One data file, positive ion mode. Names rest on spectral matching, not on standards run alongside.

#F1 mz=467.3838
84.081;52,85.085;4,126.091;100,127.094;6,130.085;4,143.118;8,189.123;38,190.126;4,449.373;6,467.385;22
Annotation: Likely formula C27H50N2O4 ([M+H]+, ion C27H51N2O4+). Observed at 854 s.

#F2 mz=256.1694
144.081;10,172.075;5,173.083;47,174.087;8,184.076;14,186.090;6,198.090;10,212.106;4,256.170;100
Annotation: [M+H]+ of 2-(2-Heptenyl)-3-methyl-4-quinolinol (C17H21NO); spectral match. CCCCC=CCc1[nH]c2ccccc2c(=O)c1C. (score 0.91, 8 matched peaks). Observed at 853 s.

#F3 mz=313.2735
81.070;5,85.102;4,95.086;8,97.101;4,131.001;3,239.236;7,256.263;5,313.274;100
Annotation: The ion is C19H37O3+. Observed at 866 s.

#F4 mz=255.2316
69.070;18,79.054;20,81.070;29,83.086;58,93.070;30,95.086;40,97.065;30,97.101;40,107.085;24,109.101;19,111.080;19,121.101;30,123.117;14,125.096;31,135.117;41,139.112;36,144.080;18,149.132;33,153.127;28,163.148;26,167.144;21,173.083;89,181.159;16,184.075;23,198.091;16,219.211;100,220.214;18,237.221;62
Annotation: The ion is C16H31O2+. Observed at 875 s.
Possible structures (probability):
  5-(2-octylcyclopropyl)pentanoic acid, CCCCCCCCC1CC1CCCCC(=O)O as [M+H]+ 0.05
  8-nonyloxocan-2-one, CCCCCCCCCC1CCCCCC(=O)O1 as [M+H]+ 0.03
  16-hydroxypalmitic acid, O=C(O)CCCCCCCCCCCCCCCO as [M+H-H2O]+ 0.03
  something else 0.89

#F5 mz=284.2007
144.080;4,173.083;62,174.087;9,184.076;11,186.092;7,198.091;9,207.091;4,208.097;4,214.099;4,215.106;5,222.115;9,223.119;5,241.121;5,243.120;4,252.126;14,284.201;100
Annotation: Likely formula C19H25NO ([M+H]+, ion C19H26NO+). Observed at 876 s.
Possible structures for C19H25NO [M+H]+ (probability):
  3-methyl-2-[(E)-non-2-enyl]-1H-quinolin-4-one, CCCCCCC=CCc1[nH]c2ccccc2c(=O)c1C 0.43
  2-methyl-3-[(E)-non-1-enyl]-1H-quinolin-4-one, CCCCCCCC=Cc1c(C)[nH]c2ccccc2c1=O 0.05
  something else 0.52

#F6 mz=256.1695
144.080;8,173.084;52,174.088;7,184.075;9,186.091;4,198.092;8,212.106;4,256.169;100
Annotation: The ion is C17H22NO+. Observed at 905 s.

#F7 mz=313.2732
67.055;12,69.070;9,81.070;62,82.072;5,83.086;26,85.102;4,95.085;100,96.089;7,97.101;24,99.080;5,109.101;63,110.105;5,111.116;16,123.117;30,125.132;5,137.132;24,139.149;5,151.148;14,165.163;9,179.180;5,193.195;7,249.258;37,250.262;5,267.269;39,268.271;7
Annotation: The ion is C19H37O3+. Likely class: Fatty Acyls. Observed at 912 s.

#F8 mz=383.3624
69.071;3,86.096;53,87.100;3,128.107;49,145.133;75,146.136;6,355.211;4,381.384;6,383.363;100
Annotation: Likely formula C23H46N2O2 ([M+H]+, ion C23H47N2O2+). Observed at 857 s.
Possible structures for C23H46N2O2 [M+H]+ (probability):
  CCCCCCCCCCCCCCCC(=O)NCCCCCNC(C)=O (in silico) 0.19
  something else 0.81

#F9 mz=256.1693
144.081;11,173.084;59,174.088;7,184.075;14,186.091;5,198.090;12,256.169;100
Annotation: Putatively 2-(2-Heptenyl)-3-methyl-4-quinolinol (C17H21NO, [M+H]+): CCCCC=CCc1[nH]c2ccccc2c(=O)c1C. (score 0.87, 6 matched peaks). Observed at 903 s.

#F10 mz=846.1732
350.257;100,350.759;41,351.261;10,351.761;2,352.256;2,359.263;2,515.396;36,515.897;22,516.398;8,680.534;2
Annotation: Not annotated. Observed at 882 s.

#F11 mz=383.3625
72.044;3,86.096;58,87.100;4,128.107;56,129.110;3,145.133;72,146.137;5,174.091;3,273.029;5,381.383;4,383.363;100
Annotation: Likely formula C23H46N2O2 ([M+H]+, ion C23H47N2O2+). Observed at 856 s.
Possible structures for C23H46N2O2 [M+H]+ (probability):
  CCCCCCCCCCCCCCCC(=O)NCCCCCNC(C)=O (in silico) 0.19
  something else 0.81

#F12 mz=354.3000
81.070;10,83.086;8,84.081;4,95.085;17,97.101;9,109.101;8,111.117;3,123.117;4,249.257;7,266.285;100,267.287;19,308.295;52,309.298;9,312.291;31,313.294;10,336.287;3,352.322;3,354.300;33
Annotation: Likely formula C21H39NO3 ([M+H]+, ion C21H40NO3+). Observed at 874 s.
Possible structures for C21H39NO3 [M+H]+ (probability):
  CCCCCCCCC=CCCCCCCCC(NC(C)=O)C(=O)O (in silico) 0.16
  something else 0.84

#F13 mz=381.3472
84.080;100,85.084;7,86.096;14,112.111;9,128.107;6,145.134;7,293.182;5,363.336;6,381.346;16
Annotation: The ion is C23H45N2O2+. Observed at 888 s.

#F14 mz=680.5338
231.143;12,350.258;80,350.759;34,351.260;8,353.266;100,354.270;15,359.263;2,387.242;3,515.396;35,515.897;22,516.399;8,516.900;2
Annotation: No confident match or formula. Observed at 881 s.

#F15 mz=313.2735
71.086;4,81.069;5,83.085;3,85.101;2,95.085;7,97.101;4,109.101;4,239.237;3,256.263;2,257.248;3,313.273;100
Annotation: The ion is C19H37O3+. Observed at 868 s.

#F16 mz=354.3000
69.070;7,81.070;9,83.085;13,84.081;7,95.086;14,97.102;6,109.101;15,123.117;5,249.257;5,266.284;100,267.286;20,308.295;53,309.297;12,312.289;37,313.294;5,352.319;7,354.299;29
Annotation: Likely formula C21H39NO3 ([M+H]+, ion C21H40NO3+). Likely class: Carboxylic acids and derivatives. Observed at 875 s.
Possible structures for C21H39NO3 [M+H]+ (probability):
  CCCCCCCCC=CCCCCCCCC(NC(C)=O)C(=O)O (in silico) 0.16
  something else 0.84

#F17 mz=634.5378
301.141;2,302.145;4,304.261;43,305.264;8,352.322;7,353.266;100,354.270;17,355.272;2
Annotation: No confident match or formula. Observed at 888 s.

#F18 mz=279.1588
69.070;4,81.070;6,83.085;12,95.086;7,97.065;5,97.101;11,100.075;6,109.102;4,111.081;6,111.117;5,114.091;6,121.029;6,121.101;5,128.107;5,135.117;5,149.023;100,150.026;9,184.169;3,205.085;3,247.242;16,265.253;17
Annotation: Likely formula C16H22O4 ([M+H]+, ion C16H23O4+). Likely class: Benzene and substituted derivatives. Observed at 887 s.
Possible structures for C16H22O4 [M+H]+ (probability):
  Dibutyl phthalate, CCCCOC(=O)c1ccccc1C(=O)OCCCC 0.13
  2-O-butan-2-yl 1-O-butyl benzene-1,2-dicarboxylate, CCCCOC(=O)c1ccccc1C(=O)OC(C)CC 0.07
  Octyl hydrogen phthalate, CCCCCCCCOC(=O)c1ccccc1C(=O)O 0.05
  Diisobutyl phthalate, CC(C)COC(=O)c1ccccc1C(=O)OCC(C)C 0.05
  Butyl isobutyl phthalate, CCCCOC(=O)c1ccccc1C(=O)OCC(C)C 0.04
  something else 0.66

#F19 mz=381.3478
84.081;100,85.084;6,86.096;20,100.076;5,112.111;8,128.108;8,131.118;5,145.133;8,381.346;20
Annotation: The ion is C23H45N2O2+. Observed at 886 s.

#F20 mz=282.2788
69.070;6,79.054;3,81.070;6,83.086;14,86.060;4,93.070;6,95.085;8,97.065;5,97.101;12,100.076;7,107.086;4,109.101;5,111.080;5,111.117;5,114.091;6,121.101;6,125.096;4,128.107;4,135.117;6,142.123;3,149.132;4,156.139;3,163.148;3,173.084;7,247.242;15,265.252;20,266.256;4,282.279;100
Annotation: [M+H]+ of FA 18:1 amide, C18H35NO; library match, given at the level the spectrum supports. Observed at 887 s.

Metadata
Organism: Burkholderia
MS platform: impact
Sample: extract: ethyl acetate; medium: LB; time: 48 h
Project: Burkholderia trimethoprim LB
Repository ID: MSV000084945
